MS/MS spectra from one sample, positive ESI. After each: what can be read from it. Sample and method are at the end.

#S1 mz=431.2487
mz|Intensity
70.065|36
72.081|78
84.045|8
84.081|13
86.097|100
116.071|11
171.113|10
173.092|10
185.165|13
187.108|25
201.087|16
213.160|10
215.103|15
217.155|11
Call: Ion C19H35N4O7+, likely [M+H]+ of C19H34N4O7; structure open. (p = 0.93). Observed at 118 s.
Fragment ions: 70.065 = C4H8N+; 72.081 = C4H10N+; 84.045 = C4H6NO+; 84.081 = C5H10N+; 86.097 = C5H12N+; 116.071 = C5H10NO2+; 171.113 = C8H15N2O2+; 173.092 = C7H13N2O3+; 185.165 = C10H21N2O+; 187.108 = C8H15N2O3+; 201.087 = C8H13N2O4+; 213.160 = C11H21N2O2+; 215.103 = C9H15N2O4+; 217.155 = C10H21N2O3+

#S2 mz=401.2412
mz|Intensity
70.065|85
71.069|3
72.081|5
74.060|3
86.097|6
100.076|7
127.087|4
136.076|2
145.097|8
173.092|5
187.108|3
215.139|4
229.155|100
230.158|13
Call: Ion C18H33N4O6+, likely [M+H]+ of C18H32N4O6; structure open. (p = 0.96). Observed at 102 s.
Fragment ions: 70.065 = C4H8N+; 72.081 = C4H10N+; 86.097 = C5H12N+; 100.076 = C5H10NO+; 145.097 = C6H13N2O2+; 173.092 = C7H13N2O3+; 229.155 = C11H21N2O3+ (C7H12N2O3 lost)

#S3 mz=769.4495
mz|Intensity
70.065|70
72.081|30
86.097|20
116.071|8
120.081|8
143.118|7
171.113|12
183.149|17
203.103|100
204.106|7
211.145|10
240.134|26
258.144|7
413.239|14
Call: Ion C35H61N8O11+, likely [M+H]+ of C35H60N8O11; structure open. (p = 0.91). Observed at 145 s.
Fragment ions: 70.065 = C4H8N+; 72.081 = C4H10N+; 86.097 = C5H12N+; 116.071 = C5H10NO2+; 143.118 = C7H15N2O+; 171.113 = C8H15N2O2+; 183.149 = C10H19N2O+; 203.103 = C8H15N2O4+; 211.145 = C11H19N2O2+; 240.134 = C11H18N3O3+; 258.144 = C11H20N3O4+

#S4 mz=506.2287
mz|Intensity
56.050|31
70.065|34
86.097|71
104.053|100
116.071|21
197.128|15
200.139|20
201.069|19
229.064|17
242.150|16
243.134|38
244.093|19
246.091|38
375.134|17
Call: Ion C20H36N5O8S+, likely [M+H]+ of C20H35N5O8S; structure open. (p = 0.95). Observed at 115 s.
Fragment ions: 56.050 = C3H6N+; 70.065 = C4H8N+; 86.097 = C5H12N+; 104.053 = C4H10NS+; 116.071 = C5H10NO2+; 197.128 = C10H17N2O2+; 200.139 = C9H18N3O2+; 242.150 = C11H20N3O3+; 243.134 = C11H19N2O4+; 244.093 = C9H14N3O5+; 375.134 = C14H23N4O6S+ (C6H13NO2 lost)
Candidates for C20H35N5O8S [M+H]+, with the chance of each: CCC(C)C(NC(=O)C(CCC(=O)O)NC(=O)C(CC(N)=O)NC(=O)C(N)CCSC)C(=O)O (in silico): 0.09; CSCCC(N)C(=O)NC(CC(N)=O)C(=O)NC(CCC(=O)O)C(=O)NC(CC(C)C)C(=O)O (in silico): 0.06; none of these: 0.85

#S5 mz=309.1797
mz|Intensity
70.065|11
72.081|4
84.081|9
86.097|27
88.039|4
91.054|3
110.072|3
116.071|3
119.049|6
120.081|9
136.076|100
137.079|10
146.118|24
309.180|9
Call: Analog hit: H-Tyr-Leu-OH | CC(C)CC(NC(=O)C(N)Cc1ccc(O)cc1)C(=O)O | [M+H]+ | delta +14.0157 | +CH2. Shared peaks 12, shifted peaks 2. Ion C16H25N2O4+, neutral C16H24N2O4. Probably one more CH2 (methylated form or homolog); the site is not known. Treat the relationship as a lead only. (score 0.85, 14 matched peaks). Observed at 146 s.
Fragment ions: 70.065 = C4H8N+; 72.081 = C4H10N+; 84.081 = C5H10N+; 86.097 = C5H12N+; 91.054 = C7H7+; 119.049 = C8H7O+ (C8H18N2O3 lost); 136.076 = C8H10NO+ (C8H15NO3 lost); 146.118 = C7H16NO2+ (C9H9NO2 lost); 309.180 = C16H25N2O4+ (precursor)

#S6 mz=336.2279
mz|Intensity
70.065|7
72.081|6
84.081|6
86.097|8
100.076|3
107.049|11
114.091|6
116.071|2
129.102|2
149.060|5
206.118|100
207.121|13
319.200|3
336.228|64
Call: Ion C18H30N3O3+, likely [M+H]+ of C18H29N3O3; structure open. (p = 0.96). Observed at 89 s.
Fragment ions: 70.065 = C4H8N+; 72.081 = C4H10N+; 84.081 = C5H10N+; 86.097 = C5H12N+; 107.049 = C7H7O+; 114.091 = C6H12NO+; 149.060 = C9H9O2+ (C9H21N3O lost); 206.118 = C12H16NO2+ (C6H14N2O lost); 336.228 = C18H30N3O3+ (precursor)
Candidates for C18H29N3O3 [M+H]+, with the chance of each: CC(=O)NCCCCNCCCNC(=O)CCc1ccc(O)cc1 (in silico): 0.22; none of these: 0.78

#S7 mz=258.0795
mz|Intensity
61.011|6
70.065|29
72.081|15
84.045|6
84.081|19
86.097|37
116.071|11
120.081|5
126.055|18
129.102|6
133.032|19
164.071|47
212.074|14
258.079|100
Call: Ion C11H16NO4S+, likely [M+H]+ of C11H15NO4S; structure open. (p = 0.86). Observed at 91 s.
Fragment ions: 61.011 = C2H5S+ (C9H11NO4 lost); 70.065 = C4H8N+ (C7H8O4S lost); 72.081 = C4H10N+ (C7H6O4S lost); 84.045 = C4H6NO+ (C7H10O3S lost); 84.081 = C5H10N+ (C6H6O4S lost); 86.097 = C5H12N+ (C6H4O4S lost); 116.071 = C5H10NO2+ (C6H6O2S lost); 126.055 = C6H8NO2+ (C5H8O2S lost); 133.032 = C5H9O2S+ (C6H7NO2 lost); 164.071 = C9H10NO2+ (C2H6O2S lost); 212.074 = C10H14NO2S+ (CH2O2 lost); 258.079 = C11H16NO4S+ (precursor)

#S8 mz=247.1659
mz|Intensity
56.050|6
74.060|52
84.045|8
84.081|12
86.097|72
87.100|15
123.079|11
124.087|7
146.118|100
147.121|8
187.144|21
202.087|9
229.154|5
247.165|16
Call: Level 3: related to the [M+H]+ ion of Thr-Ile, CCC(C)C(NC(=O)C(N)C(C)O)C(=O)O, with +CH2 (+14.0157 Da). 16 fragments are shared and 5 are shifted. So [M+H]+ of C11H22N2O4. Reads as one more CH2 (methylated form or homolog). The link is tentative. Observed at 116 s.
Fragment ions: 56.050 = C3H6N+ (C8H17NO4 lost); 74.060 = C3H8NO+ (C8H15NO3 lost); 84.045 = C4H6NO+ (C7H17NO3 lost); 84.081 = C5H10N+ (C6H13NO4 lost); 86.097 = C5H12N+ (C6H11NO4 lost); 146.118 = C7H16NO2+ (C4H7NO2 lost); 187.144 = C9H19N2O2+ (C2H4O2 lost); 229.154 = C11H21N2O3+ (H2O lost); 247.165 = C11H23N2O4+ (precursor)

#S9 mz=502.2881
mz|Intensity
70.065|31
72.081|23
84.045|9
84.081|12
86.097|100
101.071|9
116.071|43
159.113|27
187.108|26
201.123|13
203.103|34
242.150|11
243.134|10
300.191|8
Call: Ion C22H40N5O8+, likely [M+H]+ of C22H39N5O8; structure open. (p = 0.99). Observed at 120 s.
Fragment ions: 70.065 = C4H8N+; 72.081 = C4H10N+; 84.045 = C4H6NO+; 84.081 = C5H10N+; 86.097 = C5H12N+; 101.071 = C4H9N2O+; 116.071 = C5H10NO2+; 159.113 = C7H15N2O2+; 187.108 = C8H15N2O3+; 201.123 = C9H17N2O3+; 203.103 = C8H15N2O4+; 242.150 = C11H20N3O3+; 243.134 = C11H19N2O4+; 300.191 = C14H26N3O4+

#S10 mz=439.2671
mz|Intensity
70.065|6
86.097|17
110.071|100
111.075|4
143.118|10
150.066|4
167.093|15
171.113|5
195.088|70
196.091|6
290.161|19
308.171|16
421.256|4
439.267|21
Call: Ion C20H35N6O5+, likely [M+H]+ of C20H34N6O5; structure open. Class: Polypeptides. (p = 0.99). Observed at 113 s.
Fragment ions: 70.065 = C4H8N+; 86.097 = C5H12N+; 110.071 = C5H8N3+; 143.118 = C7H15N2O+; 150.066 = C7H8N3O+; 167.093 = C7H11N4O+; 171.113 = C8H15N2O2+; 195.088 = C8H11N4O2+; 290.161 = C14H20N5O2+ (C6H15NO3 lost); 308.171 = C14H22N5O3+ (C6H13NO2 lost); 421.256 = C20H33N6O4+ (H2O lost); 439.267 = C20H35N6O5+ (precursor)

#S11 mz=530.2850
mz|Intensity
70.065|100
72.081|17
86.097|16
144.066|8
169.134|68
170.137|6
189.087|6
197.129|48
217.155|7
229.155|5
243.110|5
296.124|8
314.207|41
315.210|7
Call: Ion C23H40N5O9+, likely [M+H]+ of C23H39N5O9; structure open. Class: Polypeptides. (p = 0.95). Observed at 115 s.
Fragment ions: 70.065 = C4H8N+; 72.081 = C4H10N+; 86.097 = C5H12N+; 144.066 = C6H10NO3+; 169.134 = C9H17N2O+; 189.087 = C7H13N2O4+; 197.129 = C10H17N2O2+; 217.155 = C10H21N2O3+; 229.155 = C11H21N2O3+; 243.110 = C9H15N4O4+; 296.124 = C13H18N3O5+; 314.207 = C15H28N3O4+

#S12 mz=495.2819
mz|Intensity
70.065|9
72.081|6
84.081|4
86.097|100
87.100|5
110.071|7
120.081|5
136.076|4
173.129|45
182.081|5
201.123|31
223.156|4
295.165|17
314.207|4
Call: Ion C24H39N4O7+, likely [M+H]+ of C24H38N4O7; structure open. (p = 0.99). Observed at 141 s.
Fragment ions: 70.065 = C4H8N+; 72.081 = C4H10N+; 86.097 = C5H12N+; 110.071 = C5H8N3+; 173.129 = C8H17N2O2+; 182.081 = C9H12NO3+; 201.123 = C9H17N2O3+; 223.156 = C11H19N4O+; 295.165 = C15H23N2O4+; 314.207 = C15H28N3O4+ (C9H11NO3 lost)
Candidates for C24H38N4O7 [M+H]+, with the chance of each: CCC(C)C(NC(=O)C(N)CO)C(=O)NC(C(=O)NC(Cc1ccc(O)cc1)C(=O)O)C(C)CC (in silico): 0.06; CCC(C)C(NC(=O)C(N)CO)C(=O)NC(CC(C)C)C(=O)NC(Cc1ccc(O)cc1)C(=O)O (in silico): 0.04; none of these: 0.90

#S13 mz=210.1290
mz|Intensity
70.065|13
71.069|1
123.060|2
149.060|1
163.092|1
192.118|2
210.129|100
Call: Ion C12H17FNO+, likely [M+H]+ of C12H16FNO; structure open. (p = 0.92). Observed at 108 s.
Fragment ions: 70.065 = C4H8N+ (C8H9FO lost); 123.060 = C8H8F+ (C4H9NO lost); 163.092 = C11H12F+ (CH5NO lost); 192.118 = C12H15FN+ (H2O lost); 210.129 = C12H17FNO+ (precursor)
Candidates for C12H16FNO [M+H]+, with the chance of each: [(3S,4R)-4-(4-fluorophenyl)piperidin-3-yl]methanol, OCC1CNCCC1c1ccc(F)cc1: 0.18; none of these: 0.82

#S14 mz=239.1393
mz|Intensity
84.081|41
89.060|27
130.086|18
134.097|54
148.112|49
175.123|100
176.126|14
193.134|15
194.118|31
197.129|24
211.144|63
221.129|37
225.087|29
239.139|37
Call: Tentative composition C12H19N2O3+. (p = 0.82). Observed at 118 s.
Fragment ions: 84.081 = C5H10N+ (C7H9NO3 lost); 130.086 = C6H12NO2+ (C6H7NO lost); 134.097 = C9H12N+ (C3H7NO3 lost); 148.112 = C10H14N+ (C2H5NO3 lost); 175.123 = C11H15N2+ (CH2O2 + H2O lost); 193.134 = C11H17N2O+ (CH2O2 lost); 194.118 = C11H16NO2+ (CH3NO lost); 197.129 = C10H17N2O2+ (C2H2O lost); 211.144 = C11H19N2O2+ (CO lost); 221.129 = C12H17N2O2+ (H2O lost); 239.139 = C12H19N2O3+ (precursor)
Candidates for C12H18N2O3 [M+H]+, with the chance of each: 2-amino-6-(2-formyl-5-methylpyrrol-1-yl)hexanoic acid, Cc1ccc(C=O)n1CCCCC(N)C(=O)O (in silico): 0.19; none of these: 0.81

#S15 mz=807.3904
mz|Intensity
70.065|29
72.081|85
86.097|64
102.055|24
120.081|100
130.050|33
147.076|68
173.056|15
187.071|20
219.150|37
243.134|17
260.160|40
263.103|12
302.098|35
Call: Ion C36H55N8O13+, likely [M+H]+ of C36H54N8O13; structure open. (p = 0.94). Observed at 138 s.
Fragment ions: 70.065 = C4H8N+; 72.081 = C4H10N+; 86.097 = C5H12N+; 102.055 = C4H8NO2+; 130.050 = C5H8NO3+; 147.076 = C5H11N2O3+; 173.056 = C6H9N2O4+; 187.071 = C7H11N2O4+; 219.150 = C13H19N2O+; 260.160 = C11H22N3O4+

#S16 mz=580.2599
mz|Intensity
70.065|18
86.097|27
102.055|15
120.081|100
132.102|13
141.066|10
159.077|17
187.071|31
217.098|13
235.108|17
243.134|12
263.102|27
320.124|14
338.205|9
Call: Ion C26H38N5O10+, likely [M+H]+ of C26H37N5O10; structure open. (p = 0.97). Observed at 138 s.
Fragment ions: 70.065 = C4H8N+; 86.097 = C5H12N+; 102.055 = C4H8NO2+; 132.102 = C6H14NO2+; 141.066 = C6H9N2O2+; 159.077 = C6H11N2O3+; 187.071 = C7H11N2O4+; 217.098 = C12H13N2O2+; 235.108 = C12H15N2O3+; 243.134 = C11H19N2O4+; 263.102 = C13H15N2O4+; 320.124 = C15H18N3O5+; 338.205 = C12H28N5O6+

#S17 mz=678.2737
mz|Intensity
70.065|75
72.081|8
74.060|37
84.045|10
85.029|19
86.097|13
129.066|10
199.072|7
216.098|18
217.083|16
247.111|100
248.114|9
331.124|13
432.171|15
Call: Ion C26H44N7O12S+, likely [M+H]+ of C26H43N7O12S; structure open. (p = 0.97). Observed at 86 s.
Fragment ions: 70.065 = C4H8N+; 72.081 = C4H10N+; 74.060 = C3H8NO+; 84.045 = C4H6NO+; 85.029 = C4H5O2+; 86.097 = C5H12N+; 129.066 = C5H9N2O2+

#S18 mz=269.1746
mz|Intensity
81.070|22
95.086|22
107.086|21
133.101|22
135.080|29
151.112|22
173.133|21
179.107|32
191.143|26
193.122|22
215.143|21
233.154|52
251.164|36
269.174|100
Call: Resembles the [M+H]+ spectrum of Verrucarol (CC1=CC2OC3CC(O)C(C)(C2(CO)CC1)C31CO1, m/z 267.1591); the precursor differs by +H2. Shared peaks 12, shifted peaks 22. Ion C15H25O4+, neutral C15H24O4. Treat the relationship as a lead only. Observed at 121 s.
Fragment ions: 81.070 = C6H9+ (C9H16O4 lost); 95.086 = C7H11+ (C8H14O4 lost); 107.086 = C8H11+ (C7H14O4 lost); 133.101 = C10H13+ (C5H12O4 lost); 135.080 = C9H11O+ (C6H14O3 lost); 173.133 = C13H17+ (C2H8O4 lost); 191.143 = C13H19O+ (C2H6O3 lost); 215.143 = C15H19O+ (3 H2O lost); 233.154 = C15H21O2+ (2 H2O lost); 251.164 = C15H23O3+ (H2O lost); 269.174 = C15H25O4+ (precursor)

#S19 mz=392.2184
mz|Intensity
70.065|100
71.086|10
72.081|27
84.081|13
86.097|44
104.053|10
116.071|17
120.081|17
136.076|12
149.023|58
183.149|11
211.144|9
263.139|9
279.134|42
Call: Ion C20H30N3O5+, likely [M+H]+ of C20H29N3O5; structure open. (p = 0.94). Observed at 124 s.
Fragment ions: 70.065 = C4H8N+; 71.086 = C5H11+; 72.081 = C4H10N+; 84.081 = C5H10N+; 86.097 = C5H12N+; 116.071 = C5H10NO2+; 136.076 = C8H10NO+; 149.023 = C8H5O3+; 183.149 = C10H19N2O+; 211.144 = C11H19N2O2+ (C9H11NO3 lost); 263.139 = C14H19N2O3+ (C6H11NO2 lost); 279.134 = C14H19N2O4+ (C6H11NO lost)
Candidates for C20H29N3O5 [M+H]+, with the chance of each: Leu-Pro-Tyr, CC(C)CC(N)C(=O)N1CCCC1C(=O)NC(Cc1ccc(O)cc1)C(=O)O: 0.06; Ile-Pro-Tyr, CCC(C)C(N)C(=O)N1CCCC1C(=O)NC(Cc1ccc(O)cc1)C(=O)O: 0.03; Leu-Tyr-Pro, CC(C)CC(N)C(=O)NC(Cc1ccc(O)cc1)C(=O)N1CCCC1C(=O)O: 0.03; none of these: 0.88

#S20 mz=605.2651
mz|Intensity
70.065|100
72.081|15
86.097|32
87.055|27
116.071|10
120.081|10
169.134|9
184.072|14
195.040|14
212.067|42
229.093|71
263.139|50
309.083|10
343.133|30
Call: Ion C26H37N8O9+, likely [M+H]+ of C26H36N8O9; structure open. (p = 0.92). Observed at 123 s.
Fragment ions: 70.065 = C4H8N+; 72.081 = C4H10N+; 86.097 = C5H12N+; 87.055 = C3H7N2O+; 116.071 = C5H10NO2+; 169.134 = C9H17N2O+; 184.072 = C7H10N3O3+; 195.040 = C8H7N2O4+; 263.139 = C14H19N2O3+
Candidates for C26H36N8O9 [M+H]+, with the chance of each: NC(=O)CC(N)C(=O)NC(CC(N)=O)C(=O)NC(CC(N)=O)C(=O)N1CCCC1C(=O)NC(Cc1ccccc1)C(=O)O (in silico): 0.22; none of these: 0.78

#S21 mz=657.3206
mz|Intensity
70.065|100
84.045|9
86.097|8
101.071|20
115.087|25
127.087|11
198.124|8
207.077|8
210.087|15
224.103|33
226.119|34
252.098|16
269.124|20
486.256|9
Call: Ion C27H45N8O11+, likely [M+H]+ of C27H44N8O11; structure open. Class: Polypeptides. (p = 0.94). Observed at 105 s.
Fragment ions: 70.065 = C4H8N+; 84.045 = C4H6NO+; 86.097 = C5H12N+; 101.071 = C4H9N2O+; 115.087 = C5H11N2O+; 127.087 = C6H11N2O+; 198.124 = C9H16N3O2+; 207.077 = C10H11N2O3+; 210.087 = C9H12N3O3+; 224.103 = C10H14N3O3+; 226.119 = C10H16N3O3+; 486.256 = C21H36N5O8+ (C6H9N3O3 lost)

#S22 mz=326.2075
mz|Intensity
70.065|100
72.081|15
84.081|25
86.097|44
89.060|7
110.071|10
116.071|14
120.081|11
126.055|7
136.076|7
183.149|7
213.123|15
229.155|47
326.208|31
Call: Ion C16H28N3O4+, likely [M+H]+ of C16H27N3O4; structure open. (p = 0.91). Observed at 97 s.
Fragment ions: 70.065 = C4H8N+; 72.081 = C4H10N+; 84.081 = C5H10N+; 86.097 = C5H12N+; 110.071 = C5H8N3+; 116.071 = C5H10NO2+; 126.055 = C6H8NO2+; 136.076 = C8H10NO+ (C8H18N2O3 lost); 183.149 = C10H19N2O+ (C6H9NO3 lost); 213.123 = C10H17N2O3+ (C6H11NO lost); 229.155 = C11H21N2O3+ (C5H7NO lost); 326.208 = C16H28N3O4+ (precursor)
Candidates for C16H27N3O4 [M+H]+, with the chance of each: Pro-Ile-Pro, CCC(C)C(NC(=O)C1CCCN1)C(=O)N1CCCC1C(=O)O: 0.39; Pro-Leu-Pro, CC(C)CC(NC(=O)C1CCCN1)C(=O)N1CCCC1C(=O)O: 0.07; Ile-Pro-Pro, CCC(C)C(N)C(=O)N1CCCC1C(=O)N1CCCC1C(=O)O: 0.04; none of these: 0.50

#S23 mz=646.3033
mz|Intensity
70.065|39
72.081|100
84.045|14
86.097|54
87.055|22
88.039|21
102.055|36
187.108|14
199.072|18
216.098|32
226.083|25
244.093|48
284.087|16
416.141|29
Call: Ion C26H44N7O12+, likely [M+H]+ of C26H43N7O12; structure open. (p = 0.97). Observed at 124 s.
Fragment ions: 70.065 = C4H8N+; 72.081 = C4H10N+; 84.045 = C4H6NO+; 86.097 = C5H12N+; 87.055 = C3H7N2O+; 88.039 = C3H6NO2+; 102.055 = C4H8NO2+; 187.108 = C8H15N2O3+; 284.087 = C11H14N3O6+; 416.141 = C15H22N5O9+

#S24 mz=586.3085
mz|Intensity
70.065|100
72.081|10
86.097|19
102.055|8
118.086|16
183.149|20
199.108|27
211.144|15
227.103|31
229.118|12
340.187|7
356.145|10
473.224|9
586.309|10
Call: Ion C26H44N5O10+, likely [M+H]+ of C26H43N5O10; structure open. (p = 0.99). Observed at 127 s.
Fragment ions: 70.065 = C4H8N+; 72.081 = C4H10N+; 86.097 = C5H12N+; 102.055 = C4H8NO2+; 118.086 = C5H12NO2+; 183.149 = C10H19N2O+; 199.108 = C9H15N2O3+; 211.144 = C11H19N2O2+; 227.103 = C10H15N2O4+; 229.118 = C10H17N2O4+; 340.187 = C16H26N3O5+; 356.145 = C15H22N3O7+; 473.224 = C20H33N4O9+ (C6H11NO lost); 586.309 = C26H44N5O10+ (precursor)
Candidates for C26H43N5O10 [M+H]+, with the chance of each: CC(C)CC(N)C(=O)N1CCCC1C(=O)NC(CCC(=O)O)C(=O)NC(CCC(=O)O)C(=O)NC(C(=O)O)C(C)C: 0.07; CCC(C)C(N)C(=O)N1CCCC1C(=O)NC(CCC(=O)O)C(=O)NC(CCC(=O)O)C(=O)NC(C(=O)O)C(C)C (in silico): 0.03; none of these: 0.90

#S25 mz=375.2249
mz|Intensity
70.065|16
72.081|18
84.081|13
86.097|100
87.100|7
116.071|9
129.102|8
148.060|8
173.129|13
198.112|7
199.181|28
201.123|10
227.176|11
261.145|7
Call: Ion C16H31N4O6+, likely [M+H]+ of C16H30N4O6; structure open. (p = 0.91). Observed at 93 s.
Fragment ions: 70.065 = C4H8N+; 72.081 = C4H10N+; 84.081 = C5H10N+; 86.097 = C5H12N+; 116.071 = C5H10NO2+; 129.102 = C6H13N2O+; 148.060 = C5H10NO4+; 173.129 = C8H17N2O2+; 198.112 = C10H16NO3+ (C6H15N3O3 lost); 199.181 = C11H23N2O+ (C5H8N2O5 lost); 201.123 = C9H17N2O3+ (C7H14N2O3 lost); 227.176 = C12H23N2O2+ (C4H8N2O4 lost); 261.145 = C11H21N2O5+ (C5H10N2O lost)

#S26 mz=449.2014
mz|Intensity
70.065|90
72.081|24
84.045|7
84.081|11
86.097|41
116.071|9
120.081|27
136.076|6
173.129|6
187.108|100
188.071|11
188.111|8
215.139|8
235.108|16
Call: Ion C21H29N4O7+, likely [M+H]+ of C21H28N4O7; structure open. (p = 0.99). Observed at 116 s.
Fragment ions: 70.065 = C4H8N+; 72.081 = C4H10N+; 84.045 = C4H6NO+; 84.081 = C5H10N+; 86.097 = C5H12N+; 116.071 = C5H10NO2+; 136.076 = C8H10NO+; 173.129 = C8H17N2O2+; 187.108 = C8H15N2O3+; 188.071 = C11H10NO2+; 215.139 = C10H19N2O3+; 235.108 = C12H15N2O3+
Candidates for C21H28N4O7 [M+H]+, with the chance of each: CC(NC(=O)C1CCCN1C(=O)C(Cc1ccccc1)NC(=O)C(N)CC(=O)O)C(=O)O (in silico): 0.12; none of these: 0.88

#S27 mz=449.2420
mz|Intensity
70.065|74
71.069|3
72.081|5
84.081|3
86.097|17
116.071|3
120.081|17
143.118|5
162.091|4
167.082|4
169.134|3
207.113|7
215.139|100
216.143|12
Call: Ion C22H33N4O6+, likely [M+H]+ of C22H32N4O6; structure open. (p = 1.00). Observed at 128 s.
Fragment ions: 70.065 = C4H8N+; 72.081 = C4H10N+; 86.097 = C5H12N+; 143.118 = C7H15N2O+; 162.091 = C10H12NO+; 207.113 = C11H15N2O2+; 215.139 = C10H19N2O3+
Candidates for C22H32N4O6 [M+H]+, with the chance of each: CC(C)C(NC(=O)C1CCCN1C(=O)C(CO)NC(=O)C(N)Cc1ccccc1)C(=O)O (in silico): 0.17; CC(C)C(NC(=O)C1CCCN1C(=O)C(Cc1ccccc1)NC(=O)C(N)CO)C(=O)O (in silico): 0.03; none of these: 0.80

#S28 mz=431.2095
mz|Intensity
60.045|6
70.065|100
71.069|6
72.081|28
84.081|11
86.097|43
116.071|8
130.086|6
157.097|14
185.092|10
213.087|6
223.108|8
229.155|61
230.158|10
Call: Ion C18H31N4O8+, likely [M+H]+ of C18H30N4O8; structure open. (p = 0.99). Observed at 103 s.
Fragment ions: 60.045 = C2H6NO+; 70.065 = C4H8N+; 72.081 = C4H10N+; 84.081 = C5H10N+; 86.097 = C5H12N+; 116.071 = C5H10NO2+; 130.086 = C6H12NO2+; 157.097 = C7H13N2O2+; 185.092 = C8H13N2O3+; 213.087 = C9H13N2O4+; 223.108 = C11H15N2O3+; 229.155 = C11H21N2O3+

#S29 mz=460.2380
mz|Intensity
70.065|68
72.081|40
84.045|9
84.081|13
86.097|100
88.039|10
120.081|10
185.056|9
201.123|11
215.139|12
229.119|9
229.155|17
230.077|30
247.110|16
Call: Ion C19H34N5O8+, likely [M+H]+ of C19H33N5O8; structure open. (p = 0.96). Observed at 108 s.
Fragment ions: 70.065 = C4H8N+; 72.081 = C4H10N+; 84.045 = C4H6NO+; 84.081 = C5H10N+; 86.097 = C5H12N+; 88.039 = C3H6NO2+; 185.056 = C7H9N2O4+; 201.123 = C9H17N2O3+; 215.139 = C10H19N2O3+; 229.119 = C10H17N2O4+; 229.155 = C11H21N2O3+; 230.077 = C8H12N3O5+; 247.110 = C16H13N3+•

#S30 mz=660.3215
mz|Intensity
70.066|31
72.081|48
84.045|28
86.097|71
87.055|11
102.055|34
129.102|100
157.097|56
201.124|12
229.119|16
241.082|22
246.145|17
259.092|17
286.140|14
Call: Ion C27H46N7O12+, likely [M+H]+ of C27H45N7O12; structure open. (p = 0.99). Observed at 118 s.
Fragment ions: 70.066 = C4H8N+; 72.081 = C4H10N+; 84.045 = C4H6NO+; 86.097 = C5H12N+; 87.055 = C3H7N2O+; 102.055 = C4H8NO2+; 129.102 = C6H13N2O+; 157.097 = C7H13N2O2+; 201.124 = C9H17N2O3+; 246.145 = C10H20N3O4+; 259.092 = C10H15N2O6+

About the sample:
Sample origin: Mus musculus
Instrument: Q Exactive
Study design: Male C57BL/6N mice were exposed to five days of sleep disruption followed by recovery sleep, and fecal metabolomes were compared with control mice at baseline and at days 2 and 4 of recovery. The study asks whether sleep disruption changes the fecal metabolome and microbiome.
Strain: C57BL/6N
Material: feces
Method: C18 UHPLC, Q Exactive, positive mode
Data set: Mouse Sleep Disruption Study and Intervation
